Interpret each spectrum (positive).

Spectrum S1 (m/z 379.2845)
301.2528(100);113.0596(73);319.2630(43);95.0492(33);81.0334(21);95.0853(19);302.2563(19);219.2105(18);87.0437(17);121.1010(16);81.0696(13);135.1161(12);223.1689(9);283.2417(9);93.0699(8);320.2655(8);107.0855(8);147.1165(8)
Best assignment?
Composition C23H39O4+; not identified further. Confidence 1.00. Retention time: 7.1 min.
Peak assignments: 319.2630 C21H35O2+ (loss of C2H4O2); 301.2528 C21H33O+ (loss of C2H6O3); 283.2417 C21H31+ (loss of C2H8O4); 223.1689 C14H23O2+; 219.2105 C16H27+; 147.1165 C11H15+; 135.1161 C10H15+; 121.1010 C9H13+; 113.0596 C6H9O2+; 107.0855 C8H11+; 95.0853 C7H11+; 95.0492 C6H7O+; 93.0699 C7H9+; 87.0437 C4H7O2+; 81.0696 C6H9+; 81.0334 C5H5O+

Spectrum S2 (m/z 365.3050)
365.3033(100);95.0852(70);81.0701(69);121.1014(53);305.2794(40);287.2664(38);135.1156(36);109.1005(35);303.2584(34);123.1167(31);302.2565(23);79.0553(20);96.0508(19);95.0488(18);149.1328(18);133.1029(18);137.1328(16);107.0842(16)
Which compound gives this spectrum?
Composition C23H41O3+; not identified further. Confidence 1.00. Retention time: 7.0 min.
Peak assignments: 365.3033 precursor; 149.1328 C11H17+; 137.1328 C10H17+; 123.1167 C9H15+; 121.1014 C9H13+; 109.1005 C8H13+; 95.0852 C7H11+; 95.0488 C6H7O+; 81.0701 C6H9+

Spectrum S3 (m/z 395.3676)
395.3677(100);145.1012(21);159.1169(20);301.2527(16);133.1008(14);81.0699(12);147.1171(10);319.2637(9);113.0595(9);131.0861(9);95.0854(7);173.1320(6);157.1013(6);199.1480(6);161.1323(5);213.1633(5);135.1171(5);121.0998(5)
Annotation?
Composition C29H47+; not identified further. Confidence 0.91. Retention time: 7.1 min.
Peak assignments: 395.3677 precursor; 213.1633 C16H21+; 199.1480 C15H19+; 173.1320 C13H17+; 161.1323 C12H17+; 159.1169 C12H15+; 157.1013 C12H13+; 147.1171 C11H15+; 145.1012 C11H13+; 135.1171 C10H15+; 133.1008 C10H13+; 131.0861 C10H11+; 95.0854 C7H11+; 81.0699 C6H9+

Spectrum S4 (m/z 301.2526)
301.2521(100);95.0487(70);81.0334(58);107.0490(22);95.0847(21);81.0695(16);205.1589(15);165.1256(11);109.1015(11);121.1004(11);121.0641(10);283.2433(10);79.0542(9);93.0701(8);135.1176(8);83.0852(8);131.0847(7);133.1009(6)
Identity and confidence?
Composition C21H33O+; not identified further. Confidence 0.98. Retention time: 7.0 min.
Peak assignments: 301.2521 precursor; 205.1589 C14H21O+ (loss of C7H12); 135.1176 C10H15+; 133.1009 C10H13+; 131.0847 C10H11+; 121.1004 C9H13+; 121.0641 C8H9O+; 109.1015 C8H13+; 107.0490 C7H7O+; 95.0847 C7H11+; 95.0487 C6H7O+; 93.0701 C7H9+; 83.0852 C6H11+; 81.0695 C6H9+; 81.0334 C5H5O+; 79.0542 C6H7+

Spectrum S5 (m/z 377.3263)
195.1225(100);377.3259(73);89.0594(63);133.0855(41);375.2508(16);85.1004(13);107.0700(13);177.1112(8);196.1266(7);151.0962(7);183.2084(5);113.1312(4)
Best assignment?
Likely formula C21H44O5 ([M+H]+, ion C21H45O5+). Class: Organooxygen compounds. Confidence 0.97. Retention time: 6.8 min.
Peak assignments: 377.3259 precursor; 195.1225 C8H19O5+; 151.0962 C6H15O4+; 107.0700 C4H11O3+; 85.1004 C6H13+
Chance of each structure for C21H44O5 [M+H]+: 2-[2-[2-(2-tridecoxyethoxy)ethoxy]ethoxy]ethanol, CCCCCCCCCCCCCOCCOCCOCCOCCO 43%; 2-[2-[2-[2-(11-methyldodecoxy)ethoxy]ethoxy]ethoxy]ethanol, CC(C)CCCCCCCCCCOCCOCCOCCOCCO 5%; none of these 52%

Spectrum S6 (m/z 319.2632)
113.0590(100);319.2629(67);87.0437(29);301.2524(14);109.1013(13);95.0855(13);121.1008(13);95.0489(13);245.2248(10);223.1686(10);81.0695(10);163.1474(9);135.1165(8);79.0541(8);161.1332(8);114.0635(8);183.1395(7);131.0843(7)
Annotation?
Composition C21H35O2+; not identified further. Confidence 1.00. Retention time: 7.1 min.
Peak assignments: 319.2629 precursor; 301.2524 C21H33O+ (loss of H2O); 245.2248 C18H29+ (loss of C3H6O2); 223.1686 C14H23O2+ (loss of C7H12); 163.1474 C12H19+; 161.1332 C12H17+; 135.1165 C10H15+; 121.1008 C9H13+; 113.0590 C6H9O2+; 109.1013 C8H13+; 95.0855 C7H11+; 95.0489 C6H7O+; 87.0437 C4H7O2+; 81.0695 C6H9+; 79.0541 C6H7+

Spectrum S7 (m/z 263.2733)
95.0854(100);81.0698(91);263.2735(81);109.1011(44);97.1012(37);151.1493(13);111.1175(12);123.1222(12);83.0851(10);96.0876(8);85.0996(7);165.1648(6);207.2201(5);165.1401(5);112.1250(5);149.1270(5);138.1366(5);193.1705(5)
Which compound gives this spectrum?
Composition C19H35+; not identified further. Confidence 0.99. Retention time: 6.9 min.
Peak assignments: 263.2735 precursor; 111.1175 C8H15+; 109.1011 C8H13+; 97.1012 C7H13+; 95.0854 C7H11+; 83.0851 C6H11+; 81.0698 C6H9+

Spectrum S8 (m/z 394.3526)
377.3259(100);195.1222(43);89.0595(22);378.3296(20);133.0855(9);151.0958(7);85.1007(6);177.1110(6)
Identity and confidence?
Likely formula C21H44O5 ([M+NH4]+, ion C21H48NO5+). Class: Organooxygen compounds. Confidence 0.92. Retention time: 6.8 min.
Peak assignments: 377.3259 C21H45O5+ (loss of NH3); 195.1222 C8H19O5+; 151.0958 C6H15O4+; 85.1007 C6H13+
Chance of each structure for C21H44O5 [M+NH4]+: 2-[2-[2-(2-tridecoxyethoxy)ethoxy]ethoxy]ethanol, CCCCCCCCCCCCCOCCOCCOCCOCCO 26%; 2-[2-[2-[2-(11-methyldodecoxy)ethoxy]ethoxy]ethoxy]ethanol, CC(C)CCCCCCCCCCOCCOCCOCCOCCO 3%; none of these 71%

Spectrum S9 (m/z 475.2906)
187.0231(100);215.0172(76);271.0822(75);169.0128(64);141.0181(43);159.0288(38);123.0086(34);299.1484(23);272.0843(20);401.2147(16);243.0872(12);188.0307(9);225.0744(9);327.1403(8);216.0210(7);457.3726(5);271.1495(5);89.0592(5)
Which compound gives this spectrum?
Likely formula C24H42O9 ([M+H]+, ion C24H43O9+). Class: Carboxylic acids and derivatives. Confidence 0.96. Retention time: 6.8 min.
Peak assignments: 401.2147 C20H33O8+ (loss of C4H10O); 299.1484 C15H23O6+; 243.0872 C11H15O6+; 225.0744 C11H13O5+; 215.0172 C8H7O7+; 187.0231 C7H7O6+; 169.0128 C7H5O5+; 159.0288 C6H7O5+; 141.0181 C6H5O4+; 89.0592 C4H9O2+
Chance of each structure for C24H42O9 [M+H]+: CCCCOC(=O)CC(C(=O)OCCCC)C(C(=O)OCCCC)C(O)C(=O)OCCCC (in silico) 15%; none of these 85%

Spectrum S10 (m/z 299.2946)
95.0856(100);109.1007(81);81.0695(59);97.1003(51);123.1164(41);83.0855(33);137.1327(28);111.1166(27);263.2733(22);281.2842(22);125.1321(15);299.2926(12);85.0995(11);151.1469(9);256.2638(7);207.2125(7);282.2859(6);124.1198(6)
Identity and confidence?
Composition C19H39O2+; not identified further. Confidence 1.00. Retention time: 6.9 min.
Peak assignments: 299.2926 precursor; 281.2842 C19H37O+ (loss of H2O); 263.2733 C19H35+ (loss of 2 H2O); 137.1327 C10H17+; 125.1321 C9H17+; 123.1164 C9H15+; 111.1166 C8H15+; 109.1007 C8H13+; 97.1003 C7H13+; 95.0856 C7H11+; 83.0855 C6H11+; 81.0695 C6H9+

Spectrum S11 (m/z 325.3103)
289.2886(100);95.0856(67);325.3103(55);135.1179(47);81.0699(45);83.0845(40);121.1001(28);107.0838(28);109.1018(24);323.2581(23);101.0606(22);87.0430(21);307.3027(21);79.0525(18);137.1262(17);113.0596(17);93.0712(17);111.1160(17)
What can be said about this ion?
Composition C21H41O2+; not identified further. Confidence 0.93. Retention time: 7.0 min.
Peak assignments: 325.3103 precursor; 289.2886 C21H37+ (loss of 2 H2O); 121.1001 C9H13+; 113.0596 C6H9O2+; 111.1160 C8H15+; 109.1018 C8H13+; 95.0856 C7H11+; 87.0430 C4H7O2+; 83.0845 C6H11+; 81.0699 C6H9+

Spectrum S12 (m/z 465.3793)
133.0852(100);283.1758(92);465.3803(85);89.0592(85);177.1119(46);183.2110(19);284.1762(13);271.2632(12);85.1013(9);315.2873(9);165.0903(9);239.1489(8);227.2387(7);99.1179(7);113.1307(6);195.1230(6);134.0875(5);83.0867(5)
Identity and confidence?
Likely formula C25H52O7 ([M+H]+, ion C25H53O7+). Confidence 0.98. Retention time: 6.8 min.
Peak assignments: 465.3803 precursor; 315.2873 C19H39O3+; 283.1758 C12H27O7+; 271.2632 C17H35O2+; 239.1489 C10H23O6+; 195.1230 C8H19O5+; 183.2110 C13H27+; 165.0903 C10H13O2+; 85.1013 C6H13+
Chance of each structure for C25H52O7 [M+H]+: CCCCCCCCCCCCCOCCOCCOCCOCCOCCOCCO 34%; CC(C)CCCCCCCCCCOCCOCCOCCOCCOCCOCCO 13%; none of these 53%

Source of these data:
Species: Homo sapiens
Instrument: maXis
Material: feces
Study: Danone fermentation study
MassIVE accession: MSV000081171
